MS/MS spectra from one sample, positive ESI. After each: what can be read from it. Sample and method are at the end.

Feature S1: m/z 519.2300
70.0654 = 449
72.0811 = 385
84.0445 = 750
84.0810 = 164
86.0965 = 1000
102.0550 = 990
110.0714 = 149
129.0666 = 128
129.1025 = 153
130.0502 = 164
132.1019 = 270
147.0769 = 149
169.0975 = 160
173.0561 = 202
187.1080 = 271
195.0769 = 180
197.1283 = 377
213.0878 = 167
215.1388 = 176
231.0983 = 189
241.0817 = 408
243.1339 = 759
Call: Likely formula C21H34N4O11 ([M+H]+, ion C21H35N4O11+). (p = 0.98). It comes off at 90 s.
Peak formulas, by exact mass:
- 70.0654 = C4H8N+
- 72.0811 = C4H10N+
- 84.0445 = C4H6NO+
- 84.0810 = C5H10N+
- 86.0965 = C5H12N+
- 102.0550 = C4H8NO2+
- 110.0714 = C5H8N3+
- 129.0666 = C5H9N2O2+
- 130.0502 = C5H8NO3+
- 132.1019 = C6H14NO2+
- 147.0769 = C5H11N2O3+
- 169.0975 = C8H13N2O2+
- 173.0561 = C6H9N2O4+
- 187.1080 = C8H15N2O3+
- 195.0769 = C9H11N2O3+
- 197.1283 = C10H17N2O2+
- 213.0878 = C9H13N2O4+
- 215.1388 = C10H19N2O3+
- 231.0983 = C9H15N2O5+
- 241.0817 = C10H13N2O5+
- 243.1339 = C11H19N2O4+
Chance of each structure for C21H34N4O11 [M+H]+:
- CC(C)CC(NC(=O)C(CCC(=O)O)NC(=O)C(CCC(=O)O)NC(=O)C(N)CCC(=O)O)C(=O)O (in silico) 9%
- CCC(C)C(NC(=O)C(CCC(=O)O)NC(=O)C(CCC(=O)O)NC(=O)C(N)CCC(=O)O)C(=O)O (in silico) 6%
- other 85%

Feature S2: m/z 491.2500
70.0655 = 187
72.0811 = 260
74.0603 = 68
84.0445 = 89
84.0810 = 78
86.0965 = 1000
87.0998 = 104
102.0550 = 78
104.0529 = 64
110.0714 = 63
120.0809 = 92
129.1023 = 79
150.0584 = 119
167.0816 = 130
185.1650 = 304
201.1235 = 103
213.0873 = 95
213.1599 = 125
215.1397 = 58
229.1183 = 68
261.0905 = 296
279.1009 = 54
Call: Composition C24H35N4O7+; not identified further. This ion alone may not settle the call. (p = 0.91). It comes off at 146 s.
Peak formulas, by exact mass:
- 70.0655 = C4H8N+
- 72.0811 = C4H10N+
- 74.0603 = C3H8NO+
- 84.0445 = C4H6NO+
- 84.0810 = C5H10N+
- 86.0965 = C5H12N+
- 102.0550 = C4H8NO2+
- 110.0714 = C5H8N3+
- 120.0809 = C8H10N+
- 167.0816 = C8H11N2O2+
- 185.1650 = C10H21N2O+
- 201.1235 = C9H17N2O3+
- 213.0873 = C9H13N2O4+
- 213.1599 = C11H21N2O2+
- 215.1397 = C10H19N2O3+
- 229.1183 = C10H17N2O4+
- 261.0905 = C18H13O2+

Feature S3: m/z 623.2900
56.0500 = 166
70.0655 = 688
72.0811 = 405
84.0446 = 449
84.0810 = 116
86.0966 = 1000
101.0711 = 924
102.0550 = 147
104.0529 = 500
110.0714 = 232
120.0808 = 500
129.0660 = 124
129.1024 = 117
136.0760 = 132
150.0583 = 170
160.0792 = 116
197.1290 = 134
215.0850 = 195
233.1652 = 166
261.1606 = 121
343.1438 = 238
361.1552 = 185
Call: Likely formula C25H46N6O8S2 ([M+H]+, ion C25H47N6O8S2+). (p = 0.97). It comes off at 162 s.
Peak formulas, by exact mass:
- 56.0500 = C3H6N+
- 70.0655 = C4H8N+
- 72.0811 = C4H10N+
- 84.0446 = C4H6NO+
- 84.0810 = C5H10N+
- 86.0966 = C5H12N+
- 101.0711 = C4H9N2O+
- 102.0550 = C4H8NO2+
- 104.0529 = C4H10NS+
- 110.0714 = C5H8N3+
- 120.0808 = C8H10N+
- 129.0660 = C5H9N2O2+
- 136.0760 = C8H10NO+
- 150.0583 = C5H12NO2S+
- 160.0792 = C7H14NOS+
- 197.1290 = C10H17N2O2+
- 233.1652 = C14H21N2O+
- 261.1606 = C15H21N2O2+
- 361.1552 = C14H25N4O5S+
Chance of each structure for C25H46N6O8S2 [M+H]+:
- CSCCC(N)C(=O)NC(C(=O)NC(CCC(N)=O)C(=O)NC(CC(C)C)C(=O)NC(CCSC)C(=O)O)C(C)O (in silico) 7%
- CCC(C)C(NC(=O)C(CCC(N)=O)NC(=O)C(NC(=O)C(N)CCSC)C(C)O)C(=O)NC(CCSC)C(=O)O (in silico) 5%
- other 88%

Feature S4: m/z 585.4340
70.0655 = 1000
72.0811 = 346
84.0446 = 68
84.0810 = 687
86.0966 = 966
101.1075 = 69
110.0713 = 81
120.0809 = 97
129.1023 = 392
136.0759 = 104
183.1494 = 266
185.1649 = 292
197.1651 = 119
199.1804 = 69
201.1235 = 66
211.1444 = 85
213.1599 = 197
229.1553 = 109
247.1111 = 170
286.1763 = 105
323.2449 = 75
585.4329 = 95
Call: Likely formula C29H56N6O6 ([M+H]+, ion C29H57N6O6+). (p = 0.99). It comes off at 185 s.
Peak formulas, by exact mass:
- 70.0655 = C4H8N+
- 72.0811 = C4H10N+
- 84.0446 = C4H6NO+
- 84.0810 = C5H10N+
- 86.0966 = C5H12N+
- 101.1075 = C5H13N2+
- 110.0713 = C5H8N3+
- 120.0809 = C8H10N+
- 136.0759 = C8H10NO+
- 183.1494 = C10H19N2O+
- 185.1649 = C10H21N2O+
- 197.1651 = C11H21N2O+
- 199.1804 = C11H23N2O+
- 201.1235 = C9H17N2O3+
- 211.1444 = C11H19N2O2+
- 213.1599 = C11H21N2O2+
- 229.1553 = C11H21N2O3+
- 247.1111 = C18H15O+
- 286.1763 = C13H24N3O4+
- 323.2449 = C17H31N4O2+
- 585.4329 = precursor

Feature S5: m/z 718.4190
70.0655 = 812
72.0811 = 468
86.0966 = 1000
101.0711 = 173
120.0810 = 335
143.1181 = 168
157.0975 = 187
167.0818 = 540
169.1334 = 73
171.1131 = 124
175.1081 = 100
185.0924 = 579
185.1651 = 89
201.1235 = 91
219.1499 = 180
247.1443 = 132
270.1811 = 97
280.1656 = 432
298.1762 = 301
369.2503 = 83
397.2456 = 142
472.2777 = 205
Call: Composition C30H65NNaO16+; not identified further. This ion alone may not settle the call. (p = 0.90). It comes off at 197 s.
Peak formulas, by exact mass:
- 70.0655 = C4H8N+
- 72.0811 = C4H10N+
- 86.0966 = C5H12N+
- 120.0810 = C8H10N+
- 369.2503 = C17H37O8+
- 472.2777 = C20H42NO11+

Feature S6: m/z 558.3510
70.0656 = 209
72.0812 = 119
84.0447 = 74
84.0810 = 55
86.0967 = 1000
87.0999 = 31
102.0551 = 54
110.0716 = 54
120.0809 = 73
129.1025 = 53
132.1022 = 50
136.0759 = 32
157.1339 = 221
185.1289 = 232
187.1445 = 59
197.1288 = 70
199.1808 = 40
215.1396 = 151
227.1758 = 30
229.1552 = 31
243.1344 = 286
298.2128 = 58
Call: Composition C26H48N5O8+; not identified further. Likely class: Carboxylic acids and derivatives. (p = 1.00). It comes off at 209 s.
Peak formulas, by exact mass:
- 70.0656 = C4H8N+
- 72.0812 = C4H10N+
- 84.0447 = C4H6NO+
- 84.0810 = C5H10N+
- 86.0967 = C5H12N+
- 102.0551 = C4H8NO2+
- 110.0716 = C5H8N3+
- 120.0809 = C8H10N+
- 132.1022 = C6H14NO2+
- 157.1339 = C8H17N2O+
- 185.1289 = C9H17N2O2+
- 187.1445 = C9H19N2O2+
- 197.1288 = C10H17N2O2+
- 215.1396 = C10H19N2O3+
- 243.1344 = C11H19N2O4+
- 298.2128 = C15H28N3O3+

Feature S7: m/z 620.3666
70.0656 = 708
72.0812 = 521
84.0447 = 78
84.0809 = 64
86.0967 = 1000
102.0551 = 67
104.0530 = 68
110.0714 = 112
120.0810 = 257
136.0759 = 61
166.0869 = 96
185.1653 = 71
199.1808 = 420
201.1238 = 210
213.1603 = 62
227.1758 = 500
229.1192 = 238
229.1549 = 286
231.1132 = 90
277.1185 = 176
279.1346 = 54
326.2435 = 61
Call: Composition C31H50N5O8+; not identified further. (p = 0.92). It comes off at 217 s.
Peak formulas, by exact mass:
- 70.0656 = C4H8N+
- 72.0812 = C4H10N+
- 84.0447 = C4H6NO+
- 84.0809 = C5H10N+
- 86.0967 = C5H12N+
- 102.0551 = C4H8NO2+
- 110.0714 = C5H8N3+
- 120.0810 = C8H10N+
- 136.0759 = C8H10NO+
- 166.0869 = C9H12NO2+
- 185.1653 = C10H21N2O+
- 199.1808 = C11H23N2O+
- 201.1238 = C9H17N2O3+
- 213.1603 = C11H21N2O2+
- 227.1758 = C12H23N2O2+
- 229.1192 = C10H17N2O4+
- 229.1549 = C11H21N2O3+
- 231.1132 = C13H15N2O2+
- 277.1185 = C14H17N2O4+
- 279.1346 = C14H19N2O4+
- 326.2435 = C17H32N3O3+

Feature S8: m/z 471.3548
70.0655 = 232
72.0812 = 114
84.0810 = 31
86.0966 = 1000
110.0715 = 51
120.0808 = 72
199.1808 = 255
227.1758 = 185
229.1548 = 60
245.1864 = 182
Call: Composition C24H47N4O5+; not identified further. (p = 0.99). It comes off at 217 s.
Peak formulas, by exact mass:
- 70.0655 = C4H8N+
- 72.0812 = C4H10N+
- 86.0966 = C5H12N+
- 110.0715 = C5H8N3+
- 120.0808 = C8H10N+
- 199.1808 = C11H23N2O+
- 227.1758 = C12H23N2O2+
- 229.1548 = C11H21N2O3+
- 245.1864 = C12H25N2O3+

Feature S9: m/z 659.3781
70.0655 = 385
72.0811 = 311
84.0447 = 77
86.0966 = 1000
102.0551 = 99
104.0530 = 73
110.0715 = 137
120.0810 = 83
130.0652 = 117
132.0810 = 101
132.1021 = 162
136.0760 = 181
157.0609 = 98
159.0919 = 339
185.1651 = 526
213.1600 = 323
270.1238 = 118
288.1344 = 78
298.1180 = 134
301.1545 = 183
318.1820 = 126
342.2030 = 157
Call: Likely formula C33H50N6O8 ([M+H]+, ion C33H51N6O8+). (p = 0.98). It comes off at 217 s.
Peak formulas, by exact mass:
- 70.0655 = C4H8N+
- 72.0811 = C4H10N+
- 84.0447 = C4H6NO+
- 86.0966 = C5H12N+
- 102.0551 = C4H8NO2+
- 110.0715 = C5H8N3+
- 120.0810 = C8H10N+
- 130.0652 = C9H8N+
- 132.0810 = C9H10N+
- 132.1021 = C6H14NO2+
- 136.0760 = C8H10NO+
- 157.0609 = C6H9N2O3+
- 159.0919 = C10H11N2+
- 185.1651 = C10H21N2O+
- 213.1600 = C11H21N2O2+
- 270.1238 = C15H16N3O2+
- 288.1344 = C15H18N3O3+
- 298.1180 = C16H16N3O3+
- 301.1545 = C17H21N2O3+
- 318.1820 = C17H24N3O3+
- 342.2030 = C16H28N3O5+

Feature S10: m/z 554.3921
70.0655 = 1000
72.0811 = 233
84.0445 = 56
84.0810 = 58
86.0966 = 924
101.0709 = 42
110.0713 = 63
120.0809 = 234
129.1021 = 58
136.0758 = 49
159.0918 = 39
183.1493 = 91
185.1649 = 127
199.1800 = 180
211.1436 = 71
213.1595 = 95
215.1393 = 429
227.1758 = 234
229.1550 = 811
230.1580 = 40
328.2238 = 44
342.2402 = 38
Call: Likely formula C28H51N5O6 ([M+H]+, ion C28H52N5O6+). Likely class: Polypeptides. (p = 0.97). It comes off at 219 s.
Peak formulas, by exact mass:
- 70.0655 = C4H8N+
- 72.0811 = C4H10N+
- 84.0445 = C4H6NO+
- 84.0810 = C5H10N+
- 86.0966 = C5H12N+
- 101.0709 = C4H9N2O+
- 110.0713 = C5H8N3+
- 120.0809 = C8H10N+
- 136.0758 = C8H10NO+
- 183.1493 = C10H19N2O+
- 185.1649 = C10H21N2O+
- 199.1800 = C11H23N2O+
- 211.1436 = C11H19N2O2+
- 213.1595 = C11H21N2O2+
- 215.1393 = C10H19N2O3+
- 227.1758 = C12H23N2O2+
- 229.1550 = C11H21N2O3+
- 328.2238 = C16H30N3O4+

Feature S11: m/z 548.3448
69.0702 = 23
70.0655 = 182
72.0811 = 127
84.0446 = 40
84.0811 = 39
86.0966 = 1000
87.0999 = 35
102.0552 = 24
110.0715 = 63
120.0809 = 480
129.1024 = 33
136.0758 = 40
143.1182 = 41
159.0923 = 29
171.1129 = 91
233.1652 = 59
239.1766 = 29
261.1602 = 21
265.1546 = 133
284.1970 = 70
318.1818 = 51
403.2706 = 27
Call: Likely formula C28H45N5O6 ([M+H]+, ion C28H46N5O6+). Likely class: Polypeptides. (p = 0.99). It comes off at 220 s.
Peak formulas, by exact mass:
- 70.0655 = C4H8N+
- 72.0811 = C4H10N+
- 86.0966 = C5H12N+
- 110.0715 = C5H8N3+
- 120.0809 = C8H10N+
- 136.0758 = C8H10NO+
- 143.1182 = C7H15N2O+
- 171.1129 = C8H15N2O2+
- 233.1652 = C14H21N2O+
- 265.1546 = C14H21N2O3+
- 284.1970 = C14H26N3O3+
- 318.1818 = C17H24N3O3+

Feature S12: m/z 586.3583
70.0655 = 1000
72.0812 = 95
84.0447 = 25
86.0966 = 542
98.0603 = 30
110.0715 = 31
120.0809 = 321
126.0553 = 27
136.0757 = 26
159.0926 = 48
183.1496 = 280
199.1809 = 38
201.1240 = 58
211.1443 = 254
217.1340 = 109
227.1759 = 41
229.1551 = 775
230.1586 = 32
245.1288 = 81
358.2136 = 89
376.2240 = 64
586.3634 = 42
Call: Likely formula C31H47N5O6 ([M+H]+, ion C31H48N5O6+). Likely class: Polypeptides. (p = 0.98). It comes off at 226 s.
Peak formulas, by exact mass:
- 70.0655 = C4H8N+
- 72.0812 = C4H10N+
- 86.0966 = C5H12N+
- 120.0809 = C8H10N+
- 159.0926 = C10H11N2+
- 183.1496 = C10H19N2O+
- 201.1240 = C9H17N2O3+
- 211.1443 = C11H19N2O2+
- 217.1340 = C13H17N2O+
- 227.1759 = C12H23N2O2+
- 229.1551 = C11H21N2O3+
- 245.1288 = C14H17N2O2+
- 358.2136 = C20H28N3O3+
- 376.2240 = C20H30N3O4+
- 586.3634 = precursor

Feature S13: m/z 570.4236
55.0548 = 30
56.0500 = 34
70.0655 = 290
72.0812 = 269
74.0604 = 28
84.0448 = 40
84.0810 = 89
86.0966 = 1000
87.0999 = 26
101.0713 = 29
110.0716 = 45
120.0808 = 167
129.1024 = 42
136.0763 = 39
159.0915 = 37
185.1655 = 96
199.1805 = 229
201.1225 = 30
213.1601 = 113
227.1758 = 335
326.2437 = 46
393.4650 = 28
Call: Likely formula C29H55N5O6 ([M+H]+, ion C29H56N5O6+). (p = 0.96). It comes off at 236 s.
Peak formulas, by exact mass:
- 70.0655 = C4H8N+
- 72.0812 = C4H10N+
- 84.0448 = C4H6NO+
- 84.0810 = C5H10N+
- 86.0966 = C5H12N+
- 110.0716 = C5H8N3+
- 120.0808 = C8H10N+
- 185.1655 = C10H21N2O+
- 199.1805 = C11H23N2O+
- 213.1601 = C11H21N2O2+
- 227.1758 = C12H23N2O2+
- 326.2437 = C17H32N3O3+

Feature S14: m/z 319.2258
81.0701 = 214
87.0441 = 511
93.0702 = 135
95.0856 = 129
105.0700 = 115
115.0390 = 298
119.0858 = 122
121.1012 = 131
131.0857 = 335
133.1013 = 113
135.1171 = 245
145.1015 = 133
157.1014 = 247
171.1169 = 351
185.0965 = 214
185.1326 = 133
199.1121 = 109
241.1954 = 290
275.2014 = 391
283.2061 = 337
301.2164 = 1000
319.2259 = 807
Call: Putatively PGB1 (C20H32O4, [M+H-H2O]+): CCCCCC(O)C=CC1=C(CCCCCCC(=O)O)C(=O)CC1. Belongs to Fatty Acyls. It comes off at 263 s.
Peak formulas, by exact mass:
- 81.0701 = C6H9+
- 87.0441 = C4H7O2+
- 93.0702 = C7H9+
- 95.0856 = C7H11+
- 105.0700 = C8H9+
- 115.0390 = C5H7O3+
- 119.0858 = C9H11+
- 121.1012 = C9H13+
- 131.0857 = C10H11+
- 133.1013 = C10H13+
- 135.1171 = C10H15+
- 145.1015 = C11H13+
- 157.1014 = C12H13+
- 171.1169 = C13H15+
- 185.1326 = C14H17+
- 241.1954 = C18H25+ (C2H6O3 lost)
- 275.2014 = C18H27O2+ (C2H4O lost)
- 283.2061 = C20H27O+ (2 H2O lost)
- 301.2164 = C20H29O2+ (H2O lost)
- 319.2259 = precursor

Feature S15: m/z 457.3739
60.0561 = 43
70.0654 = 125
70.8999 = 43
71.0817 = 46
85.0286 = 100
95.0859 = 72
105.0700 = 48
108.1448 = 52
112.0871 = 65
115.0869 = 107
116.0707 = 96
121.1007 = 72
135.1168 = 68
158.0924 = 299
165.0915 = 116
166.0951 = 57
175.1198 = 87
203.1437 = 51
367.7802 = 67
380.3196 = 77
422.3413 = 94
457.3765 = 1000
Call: Likely formula C24H48N4O4 ([M+H]+, ion C24H49N4O4+). Likely class: Carboxylic acids and derivatives. (p = 0.94). It comes off at 315 s.
Peak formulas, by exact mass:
- 70.0654 = C4H8N+
- 85.0286 = C4H5O2+
- 95.0859 = C7H11+
- 105.0700 = C8H9+
- 112.0871 = C5H10N3+
- 115.0869 = C5H11N2O+
- 116.0707 = C5H10NO2+
- 121.1007 = C9H13+
- 135.1168 = C10H15+
- 158.0924 = C6H12N3O2+
- 165.0915 = C10H13O2+
- 175.1198 = C6H15N4O2+
- 203.1437 = C14H19O+
- 457.3765 = precursor
Chance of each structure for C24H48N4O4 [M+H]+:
- CCCCCCCCCCCCCCCC(O)CC(=O)NC(CCCNC(=N)N)C(=O)O (in silico) 8%
- CCCCCCC(O)CCCCCCCCCCC(=O)NC(CCCNC(=N)N)C(=O)O (in silico) 7%
- other 85%

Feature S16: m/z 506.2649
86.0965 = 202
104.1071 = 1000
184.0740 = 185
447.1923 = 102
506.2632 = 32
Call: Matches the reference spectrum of LPC 14:0: C22H46NO7P, ion [M+K]+. Class: lysophosphatidylcholine. It comes off at 337 s.
Peak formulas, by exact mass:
- 86.0965 = C5H12N+
- 104.1071 = C5H14NO+
- 447.1923 = C19H37KO7P+ (C3H9N lost)
- 506.2632 = precursor

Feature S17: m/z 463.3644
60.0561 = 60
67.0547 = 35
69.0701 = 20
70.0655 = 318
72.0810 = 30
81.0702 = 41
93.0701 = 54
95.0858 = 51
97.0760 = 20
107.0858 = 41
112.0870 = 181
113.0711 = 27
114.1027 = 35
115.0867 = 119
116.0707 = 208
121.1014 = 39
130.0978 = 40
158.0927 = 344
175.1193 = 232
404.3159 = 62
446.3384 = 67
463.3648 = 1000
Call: Likely formula C26H46N4O3 ([M+H]+, ion C26H47N4O3+). Likely class: Carboxylic acids and derivatives. (p = 0.97). It comes off at 361 s.
Peak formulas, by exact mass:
- 67.0547 = C5H7+
- 69.0701 = C5H9+
- 70.0655 = C4H8N+
- 72.0810 = C4H10N+
- 81.0702 = C6H9+
- 93.0701 = C7H9+
- 95.0858 = C7H11+
- 97.0760 = C5H9N2+
- 107.0858 = C8H11+
- 112.0870 = C5H10N3+
- 113.0711 = C5H9N2O+
- 114.1027 = C5H12N3+
- 115.0867 = C5H11N2O+
- 116.0707 = C5H10NO2+
- 121.1014 = C9H13+
- 130.0978 = C5H12N3O+
- 158.0927 = C6H12N3O2+
- 175.1193 = C6H15N4O2+
- 404.3159 = C25H42NO3+ (CH5N3 lost)
- 446.3384 = C26H44N3O3+ (NH3 lost)
- 463.3648 = precursor

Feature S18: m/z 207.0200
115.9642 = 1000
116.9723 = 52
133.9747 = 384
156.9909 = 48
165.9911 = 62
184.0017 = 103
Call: No confident match or formula. It comes off at 452 s.

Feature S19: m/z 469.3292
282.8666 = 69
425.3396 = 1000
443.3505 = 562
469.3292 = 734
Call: Composition C28H46NaO4+; not identified further. This ion alone may not settle the call. (p = 0.91). It comes off at 464 s.
Peak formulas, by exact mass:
- 425.3396 = C27H46NaO2+ (CO2 lost)
- 469.3292 = precursor

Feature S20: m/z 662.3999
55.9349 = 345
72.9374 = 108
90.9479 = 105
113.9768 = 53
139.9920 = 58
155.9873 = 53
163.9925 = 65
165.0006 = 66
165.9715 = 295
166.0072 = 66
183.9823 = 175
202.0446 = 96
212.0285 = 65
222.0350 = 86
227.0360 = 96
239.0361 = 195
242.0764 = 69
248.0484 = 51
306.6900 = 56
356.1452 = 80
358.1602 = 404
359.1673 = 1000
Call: Unassigned. It comes off at 468 s.

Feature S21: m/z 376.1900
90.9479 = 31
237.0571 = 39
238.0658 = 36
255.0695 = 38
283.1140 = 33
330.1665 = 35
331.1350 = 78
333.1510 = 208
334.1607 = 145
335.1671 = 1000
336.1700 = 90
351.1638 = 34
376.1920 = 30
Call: No annotation. It comes off at 473 s.

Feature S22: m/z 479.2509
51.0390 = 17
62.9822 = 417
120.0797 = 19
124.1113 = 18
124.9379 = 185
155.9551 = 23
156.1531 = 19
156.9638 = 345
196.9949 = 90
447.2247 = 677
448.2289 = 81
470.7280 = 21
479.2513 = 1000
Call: Unassigned. It comes off at 474 s.

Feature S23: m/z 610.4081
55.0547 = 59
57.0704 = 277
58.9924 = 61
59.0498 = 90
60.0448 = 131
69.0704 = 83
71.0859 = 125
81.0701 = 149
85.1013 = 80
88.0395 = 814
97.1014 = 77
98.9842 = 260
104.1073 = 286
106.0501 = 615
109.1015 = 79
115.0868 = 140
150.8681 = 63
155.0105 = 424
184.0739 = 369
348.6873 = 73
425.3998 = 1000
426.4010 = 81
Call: Lipid LPS 24:0 (C30H60NO9P, [M+H]+); chains and positions are not fixed. (p = 0.90). It comes off at 476 s.
Peak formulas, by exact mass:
- 55.0547 = C4H7+
- 57.0704 = C4H9+
- 59.0498 = C3H7O+
- 60.0448 = C2H6NO+
- 69.0704 = C5H9+
- 71.0859 = C5H11+
- 81.0701 = C6H9+
- 85.1013 = C6H13+
- 88.0395 = C3H6NO2+
- 97.1014 = C7H13+
- 98.9842 = H4O4P+
- 104.1073 = C5H14NO+
- 106.0501 = C3H8NO3+
- 109.1015 = C8H13+
- 155.0105 = C3H8O5P+
- 184.0739 = C5H15NO4P+
- 425.3998 = C27H53O3+

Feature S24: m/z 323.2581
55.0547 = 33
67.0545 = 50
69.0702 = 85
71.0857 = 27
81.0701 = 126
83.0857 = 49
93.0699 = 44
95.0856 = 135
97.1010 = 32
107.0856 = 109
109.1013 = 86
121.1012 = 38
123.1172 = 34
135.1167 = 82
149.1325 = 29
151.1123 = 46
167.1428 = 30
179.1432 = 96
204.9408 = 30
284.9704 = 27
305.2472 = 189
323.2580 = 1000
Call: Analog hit: FA 18:2;O | [M+H]+ | delta +26.0157 | +C2H2. Ion C20H35O3+, neutral C20H34O3. The formula is firmer than the structure. It comes off at 476 s.
Peak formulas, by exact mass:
- 55.0547 = C4H7+
- 67.0545 = C5H7+
- 69.0702 = C5H9+
- 71.0857 = C5H11+
- 81.0701 = C6H9+
- 83.0857 = C6H11+
- 93.0699 = C7H9+
- 95.0856 = C7H11+
- 97.1010 = C7H13+
- 107.0856 = C8H11+
- 109.1013 = C8H13+
- 121.1012 = C9H13+
- 123.1172 = C9H15+
- 135.1167 = C10H15+
- 149.1325 = C11H17+
- 151.1123 = C10H15O+
- 179.1432 = C12H19O+
- 305.2472 = C20H33O2+ (H2O lost)
- 323.2580 = precursor

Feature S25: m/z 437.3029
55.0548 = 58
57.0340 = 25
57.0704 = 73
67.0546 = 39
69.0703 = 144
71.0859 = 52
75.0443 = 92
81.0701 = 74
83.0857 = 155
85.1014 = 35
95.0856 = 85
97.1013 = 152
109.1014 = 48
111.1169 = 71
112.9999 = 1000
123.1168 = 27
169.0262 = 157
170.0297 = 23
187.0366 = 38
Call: Composition C27H42NaO3+; not identified further. This ion alone may not settle the call. (p = 0.97). It comes off at 477 s.
Peak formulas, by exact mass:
- 55.0548 = C4H7+
- 57.0704 = C4H9+
- 69.0703 = C5H9+
- 71.0859 = C5H11+
- 75.0443 = C3H7O2+
- 81.0701 = C6H9+
- 83.0857 = C6H11+
- 95.0856 = C7H11+
- 97.1013 = C7H13+
- 109.1014 = C8H13+
- 111.1169 = C8H15+
- 169.0262 = C9H6NaO2+

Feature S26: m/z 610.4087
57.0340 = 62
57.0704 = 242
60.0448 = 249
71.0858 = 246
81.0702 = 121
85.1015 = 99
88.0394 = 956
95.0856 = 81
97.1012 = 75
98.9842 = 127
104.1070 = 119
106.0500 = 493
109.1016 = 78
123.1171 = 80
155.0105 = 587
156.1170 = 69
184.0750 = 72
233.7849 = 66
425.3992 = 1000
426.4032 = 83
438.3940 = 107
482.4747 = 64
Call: Lipid LPS 24:0 (C30H60NO9P, [M+H]+); chains and positions are not fixed. (p = 0.92). It comes off at 506 s.
Peak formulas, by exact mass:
- 57.0340 = C3H5O+
- 57.0704 = C4H9+
- 60.0448 = C2H6NO+
- 71.0858 = C5H11+
- 81.0702 = C6H9+
- 85.1015 = C6H13+
- 88.0394 = C3H6NO2+
- 95.0856 = C7H11+
- 97.1012 = C7H13+
- 98.9842 = H4O4P+
- 104.1070 = C5H14NO+
- 106.0500 = C3H8NO3+
- 109.1016 = C8H13+
- 123.1171 = C9H15+
- 155.0105 = C3H8O5P+
- 184.0750 = C12H10NO+
- 425.3992 = C27H53O3+
- 438.3940 = C27H52NO3+

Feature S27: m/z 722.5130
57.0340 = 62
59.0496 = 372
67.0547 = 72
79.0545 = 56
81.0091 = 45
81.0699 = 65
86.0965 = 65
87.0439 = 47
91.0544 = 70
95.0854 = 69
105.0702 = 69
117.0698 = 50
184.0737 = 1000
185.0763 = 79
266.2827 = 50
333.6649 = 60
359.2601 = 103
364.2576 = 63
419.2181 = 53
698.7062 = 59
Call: Composition C41H73NO7P+; not identified further. Likely class: Glycerophospholipids. (p = 0.99). It comes off at 512 s.
Peak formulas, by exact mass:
- 57.0340 = C3H5O+
- 59.0496 = C3H7O+
- 67.0547 = C5H7+
- 79.0545 = C6H7+
- 81.0699 = C6H9+
- 86.0965 = C5H12N+
- 87.0439 = C4H7O2+
- 91.0544 = C7H7+
- 95.0854 = C7H11+
- 105.0702 = C8H9+
- 117.0698 = C9H9+
- 184.0737 = C5H15NO4P+
- 359.2601 = C23H35O3+
- 419.2181 = C20H36O7P+

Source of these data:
Species: Mus musculus
MS platform: Q Exactive
Sample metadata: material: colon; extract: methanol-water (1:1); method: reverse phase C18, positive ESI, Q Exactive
Data set: ABX 3D Mouse Plates 1-16
MassIVE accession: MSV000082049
